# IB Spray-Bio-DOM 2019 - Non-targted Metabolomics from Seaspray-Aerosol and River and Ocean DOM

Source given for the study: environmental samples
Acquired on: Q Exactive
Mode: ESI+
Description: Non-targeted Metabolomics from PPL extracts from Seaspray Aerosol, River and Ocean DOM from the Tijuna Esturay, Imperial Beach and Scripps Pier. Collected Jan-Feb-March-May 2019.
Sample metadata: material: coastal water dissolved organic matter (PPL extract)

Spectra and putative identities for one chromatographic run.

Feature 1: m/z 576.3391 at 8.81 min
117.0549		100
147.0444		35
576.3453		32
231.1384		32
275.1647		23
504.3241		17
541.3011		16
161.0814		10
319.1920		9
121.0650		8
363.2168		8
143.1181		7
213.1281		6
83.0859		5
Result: C28H50NO11+; most likely C28H46O11 as [M+NH4]+. No structure assigned.
Fragment ions: 576.3453: C28H50NO11+ (precursor); 541.3011: C28H45O10+ loss of H2O + NH3; 275.1647: C17H23O3+; 231.1384: C15H19O2+; 213.1281: C15H17O+; 161.0814: C7H13O4+; 147.0444: C9H7O2+; 121.0650: C8H9O+; 117.0549: C5H9O3+; 83.0859: C6H11+

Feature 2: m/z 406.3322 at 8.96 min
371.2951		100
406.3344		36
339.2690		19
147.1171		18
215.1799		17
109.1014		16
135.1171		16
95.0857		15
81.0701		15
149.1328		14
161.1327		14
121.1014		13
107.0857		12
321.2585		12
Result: The ion is C25H44NO3+.
Fragment ions: 406.3344: C25H44NO3+ (precursor); 371.2951: C25H39O2+ loss of H2O + NH3; 339.2690: C24H35O+ loss of CH9NO2; 321.2585: C24H33+ loss of CH11NO3; 215.1799: C16H23+; 161.1327: C12H17+; 149.1328: C11H17+; 147.1171: C11H15+; 135.1171: C10H15+; 121.1014: C9H13+; 109.1014: C8H13+; 107.0857: C8H11+; 95.0857: C7H11+; 81.0701: C6H9+

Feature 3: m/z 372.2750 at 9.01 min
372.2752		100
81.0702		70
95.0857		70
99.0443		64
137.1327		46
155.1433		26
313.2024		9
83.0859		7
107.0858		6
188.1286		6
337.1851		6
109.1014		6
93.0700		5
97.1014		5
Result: The ion is C20H38NO5+.
Fragment ions: 372.2752: C20H38NO5+ (precursor); 313.2024: C17H29O5+ loss of C3H9N; 188.1286: C9H18NO3+; 155.1433: C10H19O+; 137.1327: C10H17+; 109.1014: C8H13+; 107.0858: C8H11+; 99.0443: C5H7O2+; 97.1014: C7H13+; 95.0857: C7H11+; 93.0700: C7H9+; 83.0859: C6H11+; 81.0702: C6H9+

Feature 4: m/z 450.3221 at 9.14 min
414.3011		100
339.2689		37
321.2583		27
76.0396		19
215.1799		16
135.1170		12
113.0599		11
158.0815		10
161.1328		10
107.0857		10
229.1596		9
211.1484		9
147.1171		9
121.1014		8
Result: Glycoursodeoxycholic acid, CC(CCC(=O)NCC(=O)O)C1CCC2C3C(O)CC4CC(O)CCC4(C)C3CCC12C or a close isomer (C26H43NO5, [M+H]+).
Fragment ions: 414.3011: C26H40NO3+ loss of 2 H2O; 339.2689: C24H35O+; 321.2583: C24H33+; 229.1596: C16H21O+; 215.1799: C16H23+; 211.1484: C16H19+; 161.1328: C12H17+; 158.0815: C7H12NO3+; 147.1171: C11H15+; 135.1170: C10H15+; 121.1014: C9H13+; 113.0599: C6H9O2+; 107.0857: C8H11+; 76.0396: C2H6NO2+
Candidates for C26H43NO5 [M+H]+, with the chance of each: glycodeoxycholic acid, CC(CCC(=O)NCC(=O)O)C1CCC2C3CCC4CC(O)CCC4(C)C3CC(O)C12C: 0.30; Glycoursodeoxycholic acid, CC(CCC(=O)NCC(=O)O)C1CCC2C3C(O)CC4CC(O)CCC4(C)C3CCC12C: 0.11; other: 0.59

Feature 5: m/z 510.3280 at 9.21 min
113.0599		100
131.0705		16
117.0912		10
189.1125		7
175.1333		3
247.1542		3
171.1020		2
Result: C24H48NO10+; most likely C24H44O10 as [M+NH4]+. No structure assigned.
Fragment ions: 189.1125: C9H17O4+; 131.0705: C6H11O3+; 117.0912: C6H13O2+; 113.0599: C6H9O2+

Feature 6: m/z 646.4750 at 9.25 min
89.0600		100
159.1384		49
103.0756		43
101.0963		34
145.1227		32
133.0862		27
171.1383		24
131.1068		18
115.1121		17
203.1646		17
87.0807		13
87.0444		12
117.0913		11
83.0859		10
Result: C31H68NO12+; most likely C31H64O12 as [M+NH4]+. No structure assigned.
Fragment ions: 203.1646: C11H23O3+; 171.1383: C10H19O2+; 159.1384: C9H19O2+; 145.1227: C8H17O2+; 131.1068: C7H15O2+; 117.0913: C6H13O2+; 115.1121: C7H15O+; 103.0756: C5H11O2+; 101.0963: C6H13O+; 89.0600: C4H9O2+; 87.0807: C5H11O+; 87.0444: C4H7O2+; 83.0859: C6H11+

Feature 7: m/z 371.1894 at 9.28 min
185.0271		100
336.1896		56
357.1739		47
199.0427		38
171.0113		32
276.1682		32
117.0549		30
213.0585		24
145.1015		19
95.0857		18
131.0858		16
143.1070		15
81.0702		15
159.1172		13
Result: C19H31O5S+; most likely C19H30O5S as [M+H]+. No structure assigned. Likely class: Benzene and substituted derivatives.
Fragment ions: 357.1739: C18H29O5S+ loss of CH2; 213.0585: C10H13O3S+; 199.0427: C9H11O3S+; 185.0271: C8H9O3S+; 171.0113: C7H7O3S+; 159.1172: C12H15+; 145.1015: C11H13+; 143.1070: C8H15O2+; 131.0858: C10H11+; 117.0549: C5H9O3+; 95.0857: C7H11+; 81.0702: C6H9+

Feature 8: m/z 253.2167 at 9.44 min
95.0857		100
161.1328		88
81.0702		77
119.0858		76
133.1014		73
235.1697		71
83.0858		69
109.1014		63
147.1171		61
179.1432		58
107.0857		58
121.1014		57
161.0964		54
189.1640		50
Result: The ion is C16H29O2+.
Fragment ions: 189.1640: C14H21+ loss of C2H8O2; 179.1432: C12H19O+ loss of C4H10O; 121.1014: C9H13+; 119.0858: C9H11+; 109.1014: C8H13+; 107.0857: C8H11+; 95.0857: C7H11+; 83.0858: C6H11+; 81.0702: C6H9+

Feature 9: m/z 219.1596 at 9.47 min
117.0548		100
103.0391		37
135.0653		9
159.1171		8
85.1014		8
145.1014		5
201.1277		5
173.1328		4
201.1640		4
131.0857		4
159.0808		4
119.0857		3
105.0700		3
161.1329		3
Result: C11H23O4+; most likely C11H22O4 as [M+H]+. No structure assigned.
Fragment ions: 135.0653: C5H11O4+ loss of C6H12; 131.0857: C10H11+ loss of CH12O4; 117.0548: C5H9O3+; 103.0391: C4H7O3+; 85.1014: C6H13+

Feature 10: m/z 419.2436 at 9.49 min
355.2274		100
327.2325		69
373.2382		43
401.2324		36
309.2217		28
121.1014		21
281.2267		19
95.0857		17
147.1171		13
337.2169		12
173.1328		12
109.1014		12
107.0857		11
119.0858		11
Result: The ion is C24H35O6+.
Fragment ions: 401.2324: C24H33O5+ loss of H2O; 373.2382: C23H33O4+ loss of CH2O2; 355.2274: C23H31O3+ loss of CH2O2 + H2O; 337.2169: C23H29O2+ loss of CH6O4; 327.2325: C22H31O2+ loss of C2H4O4; 309.2217: C22H29O+; 281.2267: C21H29+; 173.1328: C13H17+; 147.1171: C11H15+; 121.1014: C9H13+; 119.0858: C9H11+; 109.1014: C8H13+; 107.0857: C8H11+; 95.0857: C7H11+

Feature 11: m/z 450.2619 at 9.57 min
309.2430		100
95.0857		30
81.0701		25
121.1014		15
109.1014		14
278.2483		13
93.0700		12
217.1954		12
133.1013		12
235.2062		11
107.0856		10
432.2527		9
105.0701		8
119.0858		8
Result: Lipid: LPE 16:2 (C21H40NO7P, [M+H]+).
Fragment ions: 432.2527: C21H39NO6P+ loss of H2O; 309.2430: C19H33O3+; 278.2483: C18H32NO+; 235.2062: C16H27O+; 217.1954: C16H25+; 121.1014: C9H13+; 119.0858: C9H11+; 109.1014: C8H13+; 107.0856: C8H11+; 105.0701: C8H9+; 95.0857: C7H11+; 93.0700: C7H9+; 81.0701: C6H9+

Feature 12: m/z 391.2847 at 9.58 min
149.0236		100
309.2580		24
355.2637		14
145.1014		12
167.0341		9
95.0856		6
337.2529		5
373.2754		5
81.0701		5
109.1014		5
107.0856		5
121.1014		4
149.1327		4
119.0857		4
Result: The ion is C24H39O4+. Likely class: Steroids and steroid derivatives.
Fragment ions: 373.2754: C24H37O3+ loss of H2O; 355.2637: C24H35O2+ loss of 2 H2O; 337.2529: C24H33O+ loss of 3 H2O; 309.2580: C23H33+ loss of CH6O4; 167.0341: C8H7O4+; 149.1327: C11H17+; 149.0236: C8H5O3+; 145.1014: C11H13+; 121.1014: C9H13+; 109.1014: C8H13+; 107.0856: C8H11+; 95.0856: C7H11+; 81.0701: C6H9+

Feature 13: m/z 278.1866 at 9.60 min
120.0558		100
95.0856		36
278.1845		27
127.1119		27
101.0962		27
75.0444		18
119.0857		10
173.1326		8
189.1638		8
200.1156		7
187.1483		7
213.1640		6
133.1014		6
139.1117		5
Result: C15H24N3O2+; most likely C15H23N3O2 as [M+H]+. No structure assigned.
Fragment ions: 278.1845: C15H24N3O2+ (precursor); 189.1638: C14H21+ loss of CH3N3O2; 187.1483: C14H19+ loss of CH5N3O2; 173.1326: C13H17+; 139.1117: C9H15O+; 127.1119: C8H15O+; 120.0558: C6H6N3+; 119.0857: C9H11+; 101.0962: C6H13O+; 95.0856: C7H11+; 75.0444: C3H7O2+

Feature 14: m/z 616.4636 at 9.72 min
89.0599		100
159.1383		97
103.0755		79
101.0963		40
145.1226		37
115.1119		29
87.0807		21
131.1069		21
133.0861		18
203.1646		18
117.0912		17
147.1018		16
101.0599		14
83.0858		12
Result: C30H66NO11+; most likely C30H62O11 as [M+NH4]+. No structure assigned. Likely class: Organooxygen compounds.
Fragment ions: 203.1646: C11H23O3+; 159.1383: C9H19O2+; 147.1018: C7H15O3+; 145.1226: C8H17O2+; 131.1069: C7H15O2+; 117.0912: C6H13O2+; 115.1119: C7H15O+; 103.0755: C5H11O2+; 101.0963: C6H13O+; 101.0599: C5H9O2+; 89.0599: C4H9O2+; 87.0807: C5H11O+; 83.0858: C6H11+

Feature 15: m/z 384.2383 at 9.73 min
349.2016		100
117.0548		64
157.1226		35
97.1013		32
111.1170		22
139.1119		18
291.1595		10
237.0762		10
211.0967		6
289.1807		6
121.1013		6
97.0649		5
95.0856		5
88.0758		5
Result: C20H34NO6+; most likely C20H30O6 as [M+NH4]+. No structure assigned.
Fragment ions: 349.2016: C20H29O5+ loss of H2O + NH3; 291.1595: C17H23O4+ loss of C3H11NO2; 289.1807: C18H25O3+ loss of C2H9NO3; 211.0967: C11H15O4+; 157.1226: C9H17O2+; 139.1119: C9H15O+; 121.1013: C9H13+; 117.0548: C5H9O3+; 111.1170: C8H15+; 97.1013: C7H13+; 97.0649: C6H9O+; 95.0856: C7H11+

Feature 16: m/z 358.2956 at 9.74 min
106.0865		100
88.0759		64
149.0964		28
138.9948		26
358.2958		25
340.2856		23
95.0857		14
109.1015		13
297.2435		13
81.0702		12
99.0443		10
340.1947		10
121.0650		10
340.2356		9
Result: The ion is C20H40NO4+.
Fragment ions: 358.2958: C20H40NO4+ (precursor); 340.2856: C20H38NO3+ loss of H2O; 297.2435: C18H33O3+ loss of C2H7NO; 149.0964: C10H13O+; 121.0650: C8H9O+; 109.1015: C8H13+; 106.0865: C4H12NO2+; 99.0443: C5H7O2+; 95.0857: C7H11+; 88.0759: C4H10NO+; 81.0702: C6H9+

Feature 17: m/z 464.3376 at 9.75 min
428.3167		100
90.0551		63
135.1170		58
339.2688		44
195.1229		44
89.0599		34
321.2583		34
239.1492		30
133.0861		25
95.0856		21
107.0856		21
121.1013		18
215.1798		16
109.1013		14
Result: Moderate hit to Ala-DCA, OC(=O)C(C)NC(=O)CCC(C)C1CCC2C3CCC4CC(O)CCC4(C)C3CC(O)C12C; C27H45NO5 as [M+H]+. The formula is firmer than the structure. The spectrum does not separate it from Ala-HDCA (CC(NC(=O)CCC(C)C1CCC2C3CC(O)C4CC(O)CCC4(C)C3CCC12C)C(=O)O).
Fragment ions: 428.3167: C27H42NO3+ loss of 2 H2O; 339.2688: C24H35O+; 321.2583: C24H33+; 215.1798: C16H23+; 135.1170: C10H15+; 121.1013: C9H13+; 109.1013: C8H13+; 107.0856: C8H11+; 95.0856: C7H11+; 90.0551: C3H8NO2+

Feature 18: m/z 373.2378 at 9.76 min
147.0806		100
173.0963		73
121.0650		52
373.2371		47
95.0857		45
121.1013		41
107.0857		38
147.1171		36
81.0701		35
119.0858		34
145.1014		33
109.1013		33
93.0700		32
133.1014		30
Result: The ion is C23H33O4+. Likely class: Steroids and steroid derivatives.
Fragment ions: 373.2371: C23H33O4+ (precursor); 173.0963: C12H13O+; 147.1171: C11H15+; 147.0806: C10H11O+; 145.1014: C11H13+; 121.1013: C9H13+; 121.0650: C8H9O+; 119.0858: C9H11+; 109.1013: C8H13+; 107.0857: C8H11+; 95.0857: C7H11+; 93.0700: C7H9+; 81.0701: C6H9+

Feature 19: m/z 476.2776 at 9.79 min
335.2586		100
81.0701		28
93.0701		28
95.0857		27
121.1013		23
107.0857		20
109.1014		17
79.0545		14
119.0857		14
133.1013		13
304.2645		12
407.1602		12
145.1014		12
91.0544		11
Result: Level 3: LPE 18:3 | C23H42NO7P | [M+H]+.
Fragment ions: 335.2586: C21H35O3+; 304.2645: C20H34NO+; 145.1014: C11H13+; 121.1013: C9H13+; 119.0857: C9H11+; 109.1014: C8H13+; 107.0857: C8H11+; 95.0857: C7H11+; 93.0701: C7H9+; 91.0544: C7H7+; 81.0701: C6H9+; 79.0545: C6H7+

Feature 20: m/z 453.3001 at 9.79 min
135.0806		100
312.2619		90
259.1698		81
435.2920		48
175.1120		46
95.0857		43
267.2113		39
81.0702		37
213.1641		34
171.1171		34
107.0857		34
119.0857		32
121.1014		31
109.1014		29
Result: The ion is C29H41O4+.
Fragment ions: 267.2113: C20H27+; 259.1698: C17H23O2+; 213.1641: C16H21+; 175.1120: C12H15O+; 171.1171: C13H15+; 135.0806: C9H11O+; 121.1014: C9H13+; 119.0857: C9H11+; 109.1014: C8H13+; 107.0857: C8H11+; 95.0857: C7H11+; 81.0702: C6H9+

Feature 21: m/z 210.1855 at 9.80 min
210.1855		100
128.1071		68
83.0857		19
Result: The ion is C13H24NO+.
Fragment ions: 210.1855: C13H24NO+ (precursor); 128.1071: C7H14NO+ loss of C6H10; 83.0857: C6H11+

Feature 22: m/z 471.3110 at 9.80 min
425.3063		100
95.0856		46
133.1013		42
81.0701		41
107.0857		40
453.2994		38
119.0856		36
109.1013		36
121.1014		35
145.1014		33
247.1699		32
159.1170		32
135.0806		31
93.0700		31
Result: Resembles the [M+H]+ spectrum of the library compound (CC(C(=O)O)C1CCC2(C)C3C(=O)C=C4C(CCC(=O)C4(C)C)C3(C)CCC12C, m/z 401.2686); the precursor differs by +C4H6O. So [M+H]+ of C29H42O5. Treat the relationship as a lead only.
Fragment ions: 453.2994: C29H41O4+ loss of H2O; 425.3063: C28H41O3+ loss of CH2O2; 247.1699: C16H23O2+; 159.1170: C12H15+; 145.1014: C11H13+; 135.0806: C9H11O+; 121.1014: C9H13+; 119.0856: C9H11+; 109.1013: C8H13+; 107.0857: C8H11+; 95.0856: C7H11+; 93.0700: C7H9+; 81.0701: C6H9+

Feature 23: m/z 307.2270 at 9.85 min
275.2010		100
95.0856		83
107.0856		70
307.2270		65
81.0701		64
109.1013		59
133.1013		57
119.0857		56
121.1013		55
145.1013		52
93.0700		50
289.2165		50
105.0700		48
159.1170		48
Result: The ion is C19H31O3+.
Fragment ions: 307.2270: C19H31O3+ (precursor); 289.2165: C19H29O2+ loss of H2O; 275.2010: C18H27O2+ loss of CH4O; 159.1170: C12H15+; 145.1013: C11H13+; 121.1013: C9H13+; 119.0857: C9H11+; 109.1013: C8H13+; 107.0856: C8H11+; 105.0700: C8H9+; 95.0856: C7H11+; 93.0700: C7H9+; 81.0701: C6H9+

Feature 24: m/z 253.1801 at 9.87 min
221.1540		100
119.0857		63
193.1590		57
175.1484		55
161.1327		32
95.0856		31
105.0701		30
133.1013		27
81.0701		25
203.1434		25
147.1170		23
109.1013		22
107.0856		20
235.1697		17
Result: Level 3: related to the [M+H]+ ion of Methyl jasmonate, CCC=CCC1C(=O)CCC1CC(=O)OC, with +C2H4 (+28.0313 Da). That gives C15H24O3 ([M+H]+). The formula is firmer than the structure.
Fragment ions: 235.1697: C15H23O2+ loss of H2O; 221.1540: C14H21O2+ loss of CH4O; 203.1434: C14H19O+ loss of CH6O2; 193.1590: C13H21O+ loss of C2H4O2; 175.1484: C13H19+ loss of C2H6O3; 161.1327: C12H17+ loss of C3H8O3; 147.1170: C11H15+; 119.0857: C9H11+; 109.1013: C8H13+; 107.0856: C8H11+; 105.0701: C8H9+; 95.0856: C7H11+; 81.0701: C6H9+

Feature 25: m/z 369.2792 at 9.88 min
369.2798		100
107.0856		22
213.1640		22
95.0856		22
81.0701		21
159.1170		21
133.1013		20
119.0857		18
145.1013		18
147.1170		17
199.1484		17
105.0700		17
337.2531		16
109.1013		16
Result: The ion is C25H37O2+. Likely class: Steroids and steroid derivatives.
Fragment ions: 369.2798: C25H37O2+ (precursor); 337.2531: C24H33O+ loss of CH4O; 213.1640: C16H21+; 199.1484: C15H19+; 159.1170: C12H15+; 147.1170: C11H15+; 145.1013: C11H13+; 119.0857: C9H11+; 109.1013: C8H13+; 107.0856: C8H11+; 105.0700: C8H9+; 95.0856: C7H11+; 81.0701: C6H9+

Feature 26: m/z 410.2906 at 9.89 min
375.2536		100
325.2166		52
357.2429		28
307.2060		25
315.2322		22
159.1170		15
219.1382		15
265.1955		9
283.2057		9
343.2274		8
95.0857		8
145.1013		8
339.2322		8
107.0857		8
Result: The ion is C23H40NO5+.
Fragment ions: 375.2536: C23H35O4+ loss of H2O + NH3; 357.2429: C23H33O3+ loss of 2 H2O + NH3; 343.2274: C22H31O3+ loss of CH9NO2; 339.2322: C23H31O2+ loss of H9NO3; 325.2166: C22H29O2+ loss of CH11NO3; 315.2322: C21H31O2+ loss of C2H9NO3; 307.2060: C22H27O+; 283.2057: C20H27O+; 265.1955: C20H25+; 219.1382: C14H19O2+; 159.1170: C12H15+; 145.1013: C11H13+; 107.0857: C8H11+; 95.0857: C7H11+

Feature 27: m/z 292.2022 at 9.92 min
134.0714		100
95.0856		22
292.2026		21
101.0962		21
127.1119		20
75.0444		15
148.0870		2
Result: Best ion formula, uncertain: C16H26N3O2+.
Fragment ions: 292.2026: C16H26N3O2+ (precursor); 134.0714: C7H8N3+; 127.1119: C8H15O+; 101.0962: C6H13O+; 95.0856: C7H11+; 75.0444: C3H7O2+

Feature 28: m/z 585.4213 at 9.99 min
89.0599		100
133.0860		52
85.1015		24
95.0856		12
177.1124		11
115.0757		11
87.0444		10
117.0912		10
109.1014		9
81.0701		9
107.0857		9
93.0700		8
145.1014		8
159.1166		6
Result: The ion is C29H61O11+.
Fragment ions: 177.1124: C8H17O4+; 159.1166: C12H15+; 145.1014: C11H13+; 117.0912: C6H13O2+; 115.0757: C6H11O2+; 109.1014: C8H13+; 107.0857: C8H11+; 95.0856: C7H11+; 93.0700: C7H9+; 89.0599: C4H9O2+; 87.0444: C4H7O2+; 85.1015: C6H13+; 81.0701: C6H9+

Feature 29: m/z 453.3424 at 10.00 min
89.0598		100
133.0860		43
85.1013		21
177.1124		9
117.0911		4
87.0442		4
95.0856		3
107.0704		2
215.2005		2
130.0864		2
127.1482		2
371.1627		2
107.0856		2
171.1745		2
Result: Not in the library, but it fragments like Laureth-5 (CCCCCCCCCCCCOCCOCCOCCOCCOCCO) offset by +46.0055 = +CH2O2. So [M+H]+ of C23H48O8. The link is tentative.
Fragment ions: 215.2005: C13H27O2+; 177.1124: C8H17O4+; 127.1482: C9H19+; 117.0911: C6H13O2+; 89.0598: C4H9O2+; 87.0442: C4H7O2+; 85.1013: C6H13+

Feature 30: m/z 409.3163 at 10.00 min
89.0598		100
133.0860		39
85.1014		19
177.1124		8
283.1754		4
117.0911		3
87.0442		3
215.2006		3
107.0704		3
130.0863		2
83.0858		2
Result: C21H45O7+; most likely C21H44O7 as [M+H]+. No structure assigned. Likely class: Organooxygen compounds.
Fragment ions: 177.1124: C8H17O4+; 89.0598: C4H9O2+; 85.1014: C6H13+
Candidates for C21H44O7 [M+H]+, with the chance of each: CCCCCCCCCOCCOCCOCCOCCOCCOCCO: 0.49; other: 0.51

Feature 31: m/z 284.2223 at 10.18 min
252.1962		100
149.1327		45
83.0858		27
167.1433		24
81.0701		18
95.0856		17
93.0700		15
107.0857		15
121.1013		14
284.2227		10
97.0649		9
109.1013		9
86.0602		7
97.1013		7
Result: C16H30NO3+; most likely C16H29NO3 as [M+H]+. No structure assigned. Likely class: Carboxylic acids and derivatives.
Fragment ions: 284.2227: C16H30NO3+ (precursor); 252.1962: C15H26NO2+ loss of CH4O; 167.1433: C11H19O+; 149.1327: C11H17+; 121.1013: C9H13+; 109.1013: C8H13+; 107.0857: C8H11+; 97.1013: C7H13+; 97.0649: C6H9O+; 95.0856: C7H11+; 93.0700: C7H9+; 86.0602: C4H8NO+; 83.0858: C6H11+; 81.0701: C6H9+

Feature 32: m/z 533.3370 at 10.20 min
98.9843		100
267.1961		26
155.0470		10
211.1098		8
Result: The ion is C24H55O8P2+. Likely class: Organic phosphoric acids and derivatives.
Fragment ions: 267.1961: C16H27O3+; 211.1098: C8H20O4P+; 155.0470: C4H12O4P+; 98.9843: H4O4P+
Candidates for C12H27O4P [2M+H]+, with the chance of each: Tributyl phosphate, CCCCOP(=O)(OCCCC)OCCCC: 0.30; Triisobutyl phosphate, CC(C)COP(=O)(OCC(C)C)OCC(C)C: 0.09; other: 0.61

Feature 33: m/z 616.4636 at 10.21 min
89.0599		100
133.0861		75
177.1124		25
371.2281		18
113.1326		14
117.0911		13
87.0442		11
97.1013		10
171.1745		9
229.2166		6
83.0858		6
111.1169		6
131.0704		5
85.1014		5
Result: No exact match. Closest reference: Polidocanol, CCCCCCCCCCCCOCCOCCOCCOCCOCCOCCOCCOCCOCCO ([M+NH4]+ 600.4681), shifted by +15.9949 (+O). Ion C30H66NO11+, neutral C30H62O11. The scaffold is a hypothesis.
Fragment ions: 371.2281: C16H35O9+; 229.2166: C14H29O2+; 177.1124: C8H17O4+; 131.0704: C6H11O3+; 117.0911: C6H13O2+; 113.1326: C8H17+; 111.1169: C8H15+; 97.1013: C7H13+; 89.0599: C4H9O2+; 87.0442: C4H7O2+; 85.1014: C6H13+; 83.0858: C6H11+
